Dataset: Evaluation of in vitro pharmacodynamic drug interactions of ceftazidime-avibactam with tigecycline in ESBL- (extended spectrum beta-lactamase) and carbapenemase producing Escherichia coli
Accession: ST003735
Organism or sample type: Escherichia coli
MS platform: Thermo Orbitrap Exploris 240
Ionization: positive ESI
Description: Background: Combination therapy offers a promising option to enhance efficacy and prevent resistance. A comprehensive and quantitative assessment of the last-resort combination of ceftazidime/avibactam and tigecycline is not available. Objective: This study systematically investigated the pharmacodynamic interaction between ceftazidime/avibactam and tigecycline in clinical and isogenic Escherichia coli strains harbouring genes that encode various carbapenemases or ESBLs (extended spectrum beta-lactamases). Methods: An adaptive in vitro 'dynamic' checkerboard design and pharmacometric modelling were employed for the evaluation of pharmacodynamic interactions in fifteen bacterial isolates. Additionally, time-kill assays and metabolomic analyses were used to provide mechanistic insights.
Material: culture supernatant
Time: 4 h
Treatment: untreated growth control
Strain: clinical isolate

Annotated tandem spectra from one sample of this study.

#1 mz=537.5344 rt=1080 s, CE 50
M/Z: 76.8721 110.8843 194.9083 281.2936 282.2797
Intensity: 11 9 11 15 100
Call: Composition C34H69N2O2+; not identified further.
Assigned peaks: 282.2797 C18H36NO+

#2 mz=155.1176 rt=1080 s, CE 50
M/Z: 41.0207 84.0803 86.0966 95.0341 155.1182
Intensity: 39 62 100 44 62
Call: Composition C8H15N2O+; not identified further.
Assigned peaks: 155.1182 C8H15N2O+ precursor; 86.0966 C5H12N+ loss of C3H3NO; 84.0803 C5H10N+ loss of C3H5NO

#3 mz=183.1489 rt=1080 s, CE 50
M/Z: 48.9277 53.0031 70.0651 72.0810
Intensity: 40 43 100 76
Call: Likely formula C10H18N2O ([M+H]+, ion C10H19N2O+).
Assigned peaks: 72.0810 C4H10N+; 70.0651 C4H8N+; 53.0031 C3HO+

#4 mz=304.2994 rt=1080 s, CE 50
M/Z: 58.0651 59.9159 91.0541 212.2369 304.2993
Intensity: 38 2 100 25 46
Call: Benzododecinium, CCCCCCCCCCCC[N+](C)(C)Cc1ccccc1 or a close isomer (C21H38N, [M]+).
Assigned peaks: 304.2993 C21H38N+ precursor; 212.2369 C14H30N+ loss of C7H8; 91.0541 C7H7+; 58.0651 C3H8N+
Structure candidates for C21H38N [M]+, most likely first: Benzododecinium, CCCCCCCCCCCC[N+](C)(C)Cc1ccccc1: 97%; none of these: 3%

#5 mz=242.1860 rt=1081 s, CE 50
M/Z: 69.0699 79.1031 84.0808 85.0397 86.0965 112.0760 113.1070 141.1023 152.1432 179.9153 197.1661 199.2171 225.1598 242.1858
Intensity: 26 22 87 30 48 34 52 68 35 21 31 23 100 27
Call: Likely formula C12H23N3O2 ([M+H]+, ion C12H24N3O2+).
Assigned peaks: 242.1858 C12H24N3O2+ precursor; 225.1598 C12H21N2O2+ loss of NH3; 152.1432 C10H18N+ loss of C2H6N2O2; 141.1023 C7H13N2O+; 113.1070 C6H13N2+; 112.0760 C6H10NO+; 86.0965 C5H12N+; 85.0397 C3H5N2O+; 84.0808 C5H10N+; 69.0699 C5H9+
Structure candidates for C12H23N3O2 [M+H]+, most likely first: 3-(4-aminobutyl)-6-(2-methylpropyl)piperazine-2,5-dione, CC(C)CC1NC(=O)C(CCCCN)NC1=O: 34%; 3-(4-aminobutyl)-6-[(2S)-butan-2-yl]piperazine-2,5-dione, CCC(C)C1NC(=O)C(CCCCN)NC1=O (in silico): 12%; none of these: 54%

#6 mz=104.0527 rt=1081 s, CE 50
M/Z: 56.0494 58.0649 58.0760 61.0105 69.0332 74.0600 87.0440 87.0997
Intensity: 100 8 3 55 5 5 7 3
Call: Composition C4H10NS+; not identified further. May be an in-source fragment.
Assigned peaks: 61.0105 C2H5S+ loss of C2H5N; 58.0649 C3H8N+ loss of CH2S; 56.0494 C3H6N+ loss of CH4S

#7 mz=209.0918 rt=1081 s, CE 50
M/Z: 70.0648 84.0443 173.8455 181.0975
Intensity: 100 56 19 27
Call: Composition C10H13N2O3+; not identified further.
Assigned peaks: 181.0975 C9H13N2O2+ loss of CO; 84.0443 C4H6NO+; 70.0648 C4H8N+
Structure candidates, most likely first: 1,7-diazatricyclo[7.3.0.03,7]dodecane-2,6,8-trione, O=C1C2CCC(=O)N2C(=O)C2CCCN12 as [M+H]+: 21%; Cyclo(Pro-Glu), O=C(O)CCC1NC(=O)C2CCCN2C1=O as [M+H-H2O]+: 10%; PyroGlu-Pro, O=C1CCC(C(=O)N2CCCC2C(=O)O)N1 as [M+H-H2O]+: 6%; none of these: 63%

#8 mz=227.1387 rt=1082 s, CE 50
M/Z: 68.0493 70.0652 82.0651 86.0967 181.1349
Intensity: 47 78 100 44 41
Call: Likely formula C11H18N2O3 ([M+H]+, ion C11H19N2O3+). Likely class: Carboxylic acids and derivatives.
Assigned peaks: 86.0967 C5H12N+; 82.0651 C5H8N+; 70.0652 C4H8N+; 68.0493 C4H6N+

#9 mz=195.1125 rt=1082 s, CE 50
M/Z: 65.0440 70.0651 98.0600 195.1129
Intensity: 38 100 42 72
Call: Likely formula C10H14N2O2 ([M+H]+, ion C10H15N2O2+).
Assigned peaks: 195.1129 C10H15N2O2+ precursor; 98.0600 C5H8NO+ loss of C5H7NO; 70.0651 C4H8N+
Structure candidates for C10H14N2O2 [M+H]+, most likely first: O=C1C2CCCN2C(=O)C2CCCN12: 40%; none of these: 60%

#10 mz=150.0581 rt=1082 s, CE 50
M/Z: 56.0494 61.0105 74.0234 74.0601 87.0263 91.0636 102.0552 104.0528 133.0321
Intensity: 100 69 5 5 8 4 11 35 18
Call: C5H11NO2S, seen as [M+H]+. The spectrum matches Methionine, CSCCC(N)C(=O)O (MSI level 2). Stereochemistry is not determined.
Assigned peaks: 133.0321 C5H9O2S+ loss of NH3; 104.0528 C4H10NS+ loss of CH2O2; 102.0552 C4H8NO2+ loss of CH4S; 87.0263 C4H7S+ loss of CH5NO2; 74.0601 C3H8NO+ loss of C2H4OS; 74.0234 C2H4NO2+ loss of C3H8S; 61.0105 C2H5S+ loss of C3H7NO2; 56.0494 C3H6N+ loss of C2H6O2S

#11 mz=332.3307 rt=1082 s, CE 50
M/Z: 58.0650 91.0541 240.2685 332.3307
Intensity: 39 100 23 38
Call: Composition C23H42N+; not identified further. Likely class: Benzene and substituted derivatives.
Assigned peaks: 332.3307 C23H42N+ precursor; 240.2685 C16H34N+ loss of C7H8; 91.0541 C7H7+; 58.0650 C3H8N+

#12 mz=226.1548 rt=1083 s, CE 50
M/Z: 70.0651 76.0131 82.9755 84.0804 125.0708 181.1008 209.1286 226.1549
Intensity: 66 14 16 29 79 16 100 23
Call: Likely formula C11H19N3O2 ([M+H]+, ion C11H20N3O2+).
Assigned peaks: 226.1549 C11H20N3O2+ precursor; 209.1286 C11H17N2O2+ loss of NH3; 125.0708 C6H9N2O+; 84.0804 C5H10N+; 70.0651 C4H8N+
Structure candidates for C11H19N3O2 [M+H]+, most likely first: NCCCCC1NC(=O)C2CCCN2C1=O: 30%; none of these: 70%
